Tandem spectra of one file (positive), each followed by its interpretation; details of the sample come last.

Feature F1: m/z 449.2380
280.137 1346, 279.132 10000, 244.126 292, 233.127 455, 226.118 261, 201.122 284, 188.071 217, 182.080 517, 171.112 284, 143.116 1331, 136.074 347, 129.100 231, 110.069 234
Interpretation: C22H33N4O6+; most likely C22H32N4O6 as [M+H]+. No structure assigned. Confidence 0.98. RT = 167 s.
Candidates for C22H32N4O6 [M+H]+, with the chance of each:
- CCC(C)C(NC(=O)CN)C(=O)N1CCCC1C(=O)NC(Cc1ccc(O)cc1)C(=O)O (in silico) 17%
- CC(N)C(=O)NC(C(=O)N1CCCC1C(=O)NC(Cc1ccc(O)cc1)C(=O)O)C(C)C (in silico) 3%
- CC(C)CC(NC(=O)CN)C(=O)N1CCCC1C(=O)NC(Cc1ccc(O)cc1)C(=O)O (in silico) 3%
- not listed 77%
Fragment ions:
- 143.116 C7H15N2O+
- 182.080 C9H12NO3+
- 233.127 C13H17N2O2+
- 279.132 C14H19N2O4+

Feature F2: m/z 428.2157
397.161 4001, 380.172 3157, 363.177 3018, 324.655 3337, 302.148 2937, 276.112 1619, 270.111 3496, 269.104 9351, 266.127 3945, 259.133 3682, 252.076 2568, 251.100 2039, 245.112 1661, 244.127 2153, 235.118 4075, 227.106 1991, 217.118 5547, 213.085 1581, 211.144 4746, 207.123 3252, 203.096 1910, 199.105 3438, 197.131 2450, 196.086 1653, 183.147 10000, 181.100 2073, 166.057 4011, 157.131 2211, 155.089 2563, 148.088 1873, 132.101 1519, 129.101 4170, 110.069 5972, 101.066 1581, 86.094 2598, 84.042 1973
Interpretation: No annotation. RT = 163 s

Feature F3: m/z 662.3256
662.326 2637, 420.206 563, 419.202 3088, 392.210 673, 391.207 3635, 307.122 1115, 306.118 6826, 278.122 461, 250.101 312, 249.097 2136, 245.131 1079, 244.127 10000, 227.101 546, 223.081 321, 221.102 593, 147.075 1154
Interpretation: C29H44N9O9+; most likely C29H43N9O9 as [M+H]+. No structure assigned. Confidence 0.99. RT = 163 s.
Candidates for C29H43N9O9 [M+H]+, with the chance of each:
- CC(C)CC(NC(=O)CNC(=O)C(Cc1cnc[nH]1)NC(=O)C1CCC(=O)N1)C(=O)N1CCCC1C(=O)NC(CCC(N)=O)C(=O)O (in silico) 12%
- CCC(C)C(NC(=O)CNC(=O)C(Cc1cnc[nH]1)NC(=O)C1CCC(=O)N1)C(=O)N1CCCC1C(=O)NC(CCC(N)=O)C(=O)O (in silico) 9%
- not listed 79%

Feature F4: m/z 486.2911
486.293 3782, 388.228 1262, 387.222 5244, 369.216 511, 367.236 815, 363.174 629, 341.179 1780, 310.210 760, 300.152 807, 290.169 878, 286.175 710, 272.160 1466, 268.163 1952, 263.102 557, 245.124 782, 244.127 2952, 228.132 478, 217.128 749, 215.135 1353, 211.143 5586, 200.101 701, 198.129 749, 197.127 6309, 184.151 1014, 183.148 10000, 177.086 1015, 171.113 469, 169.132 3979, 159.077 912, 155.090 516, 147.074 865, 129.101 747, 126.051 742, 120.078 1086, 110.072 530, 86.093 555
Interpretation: C22H40N5O7+; most likely C22H39N5O7 as [M+H]+. No structure assigned. Confidence 0.98. RT = 153 s.
Fragment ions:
- 159.077 C6H11N2O3+
- 169.132 C9H17N2O+
- 171.113 C8H15N2O2+
- 177.086 C6H13N2O4+
- 183.148 C10H19N2O+
- 197.127 C10H17N2O2+
- 200.101 C8H14N3O3+
- 211.143 C11H19N2O2+
- 217.128 C8H17N4O3+
- 228.132 C10H18N3O3+
- 244.127 C10H18N3O4+
- 245.124 C9H17N4O4+
- 263.102 C13H15N2O4+
- 268.163 C13H22N3O3+
- 272.160 C12H22N3O4+
- 286.175 C13H24N3O4+
- 290.169 C12H24N3O5+
- 310.210 C16H28N3O3+
- 341.179 C15H25N4O5+
- 387.222 C17H31N4O6+ loss of C5H9NO
- 486.293 C22H40N5O7+ precursor

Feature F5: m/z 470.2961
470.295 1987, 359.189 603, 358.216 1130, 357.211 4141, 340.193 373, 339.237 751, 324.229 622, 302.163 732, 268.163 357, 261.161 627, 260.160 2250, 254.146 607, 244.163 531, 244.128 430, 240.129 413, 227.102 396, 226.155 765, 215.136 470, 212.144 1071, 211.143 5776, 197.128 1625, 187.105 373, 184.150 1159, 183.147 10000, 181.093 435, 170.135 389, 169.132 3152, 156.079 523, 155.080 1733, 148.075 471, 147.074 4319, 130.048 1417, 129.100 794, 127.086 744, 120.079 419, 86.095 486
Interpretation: C22H40N5O6+; most likely C22H39N5O6 as [M+H]+. No structure assigned. Confidence 0.97. RT = 164 s.
Fragment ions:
- 86.095 C5H12N+
- 120.079 C8H10N+
- 127.086 C6H11N2O+
- 155.080 C7H11N2O2+
- 156.079 C11H10N+
- 169.132 C9H17N2O+
- 181.093 C4H13N4O4+
- 183.147 C10H19N2O+
- 197.128 C10H17N2O2+
- 211.143 C11H19N2O2+
- 226.155 C11H20N3O2+
- 240.129 C6H18N5O5+
- 244.128 C10H18N3O4+
- 244.163 C11H22N3O3+
- 260.160 C11H22N3O4+
- 339.237 C17H31N4O3+
- 357.211 C16H29N4O5+
- 359.189 C15H27N4O6+
- 470.295 C22H40N5O6+ precursor

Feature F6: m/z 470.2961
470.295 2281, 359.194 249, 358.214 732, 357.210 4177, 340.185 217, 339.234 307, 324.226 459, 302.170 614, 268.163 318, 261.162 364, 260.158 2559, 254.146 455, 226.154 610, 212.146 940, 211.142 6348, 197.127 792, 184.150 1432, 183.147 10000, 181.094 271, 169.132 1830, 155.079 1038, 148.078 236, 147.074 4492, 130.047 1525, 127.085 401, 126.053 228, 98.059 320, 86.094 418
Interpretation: C22H40N5O6+; most likely C22H39N5O6 as [M+H]+. No structure assigned. Likely class: Polypeptides. Confidence 0.98. RT = 158 s.
Fragment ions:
- 169.132 C9H17N2O+
- 197.127 C10H17N2O2+
- 211.142 C11H19N2O2+
- 226.154 C11H20N3O2+
- 254.146 C7H20N5O5+
- 260.158 C11H22N3O4+
- 302.170 C13H24N3O5+
- 324.226 C17H30N3O3+
- 357.210 C16H29N4O5+
- 470.295 C22H40N5O6+ precursor

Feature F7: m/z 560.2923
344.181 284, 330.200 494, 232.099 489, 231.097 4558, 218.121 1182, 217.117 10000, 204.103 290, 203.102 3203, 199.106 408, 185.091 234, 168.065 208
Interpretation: C24H42N5O10+; most likely C24H41N5O10 as [M+H]+. No structure assigned. Likely class: Polypeptides. Confidence 0.99. RT = 162 s.
Candidates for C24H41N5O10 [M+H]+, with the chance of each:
- CCC(C)C(NC(=O)C(CCC(=O)O)NC(=O)C(N)C(C)O)C(=O)N1CCCC1C(=O)NC(C(=O)O)C(C)O (in silico) 12%
- CC(C)CC(NC(=O)C(CCC(=O)O)NC(=O)C(N)C(C)O)C(=O)N1CCCC1C(=O)NC(C(=O)O)C(C)O (in silico) 7%
- not listed 81%
Fragment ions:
- 199.106 C9H15N2O3+
- 203.102 C8H15N2O4+
- 217.117 C9H17N2O4+
- 231.097 C9H15N2O5+
- 330.200 C15H28N3O5+

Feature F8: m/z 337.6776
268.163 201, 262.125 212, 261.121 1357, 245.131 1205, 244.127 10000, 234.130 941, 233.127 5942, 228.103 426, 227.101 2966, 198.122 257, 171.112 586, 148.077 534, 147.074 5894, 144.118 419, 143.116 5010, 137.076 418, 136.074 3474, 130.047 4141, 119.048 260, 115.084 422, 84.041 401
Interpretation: Not annotated. RT = 177 s

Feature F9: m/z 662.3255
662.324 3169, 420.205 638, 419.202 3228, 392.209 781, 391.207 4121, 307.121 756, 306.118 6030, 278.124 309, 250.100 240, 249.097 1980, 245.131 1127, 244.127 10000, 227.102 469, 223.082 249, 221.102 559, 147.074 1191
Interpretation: C29H44N9O9+; most likely C29H43N9O9 as [M+H]+. No structure assigned. Confidence 0.99. RT = 160 s.
Candidates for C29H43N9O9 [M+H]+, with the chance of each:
- CC(C)CC(NC(=O)CNC(=O)C(Cc1cnc[nH]1)NC(=O)C1CCC(=O)N1)C(=O)N1CCCC1C(=O)NC(CCC(N)=O)C(=O)O (in silico) 12%
- CCC(C)C(NC(=O)CNC(=O)C(Cc1cnc[nH]1)NC(=O)C1CCC(=O)N1)C(=O)N1CCCC1C(=O)NC(CCC(N)=O)C(=O)O (in silico) 9%
- not listed 79%

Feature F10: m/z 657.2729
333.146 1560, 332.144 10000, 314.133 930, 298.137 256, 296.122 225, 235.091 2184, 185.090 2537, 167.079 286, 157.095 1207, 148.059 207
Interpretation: The ion is C27H41N6O13+. Confidence 0.96. RT = 165 s.
Fragment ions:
- 185.090 C8H13N2O3+
- 314.133 C13H20N3O6+

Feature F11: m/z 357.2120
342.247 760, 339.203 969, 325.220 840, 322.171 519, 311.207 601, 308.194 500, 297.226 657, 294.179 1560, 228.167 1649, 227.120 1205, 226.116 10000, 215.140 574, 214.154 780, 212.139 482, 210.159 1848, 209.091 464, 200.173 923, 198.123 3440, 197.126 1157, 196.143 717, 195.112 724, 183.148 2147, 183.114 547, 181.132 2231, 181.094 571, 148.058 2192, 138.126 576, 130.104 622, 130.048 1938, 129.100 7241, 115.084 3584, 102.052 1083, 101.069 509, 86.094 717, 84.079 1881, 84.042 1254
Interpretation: C16H29N4O5+; most likely C16H28N4O5 as [M+H]+. No structure assigned. Confidence 0.91. RT = 165 s.
Candidates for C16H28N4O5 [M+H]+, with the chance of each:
- Pro-Gln-Ile, CCC(C)C(NC(=O)C(CCC(N)=O)NC(=O)C1CCCN1)C(=O)O 17%
- not listed 83%
Fragment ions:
- 84.079 C5H10N+
- 101.069 C4H9N2O+
- 138.126 C9H16N+
- 181.132 C10H17N2O+
- 183.114 C14H15+
- 183.148 C10H19N2O+
- 195.112 C10H15N2O2+
- 196.143 C10H18N3O+
- 197.126 C10H17N2O2+
- 198.123 C9H16N3O2+
- 200.173 C10H22N3O+
- 209.091 C10H13N2O3+
- 210.159 C11H20N3O+
- 212.139 C10H18N3O2+
- 214.154 C10H20N3O2+
- 226.116 C10H16N3O3+
- 228.167 C11H22N3O2+
- 294.179 C15H24N3O3+ loss of CH5NO2
- 311.207 C15H27N4O3+ loss of CH2O2
- 339.203 C16H27N4O4+ loss of H2O

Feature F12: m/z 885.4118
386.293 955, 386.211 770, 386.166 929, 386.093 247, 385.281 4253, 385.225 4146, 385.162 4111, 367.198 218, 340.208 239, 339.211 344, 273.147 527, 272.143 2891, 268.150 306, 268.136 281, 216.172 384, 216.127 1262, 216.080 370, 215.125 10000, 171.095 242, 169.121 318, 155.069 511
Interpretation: No annotation. RT = 173 s

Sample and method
Organism: Staphylococcus aureus
Instrument: impact
Time: 3.0 h
Medium: CA-MHB
Strain: LAC
Method: positive polarity, MS2
Project: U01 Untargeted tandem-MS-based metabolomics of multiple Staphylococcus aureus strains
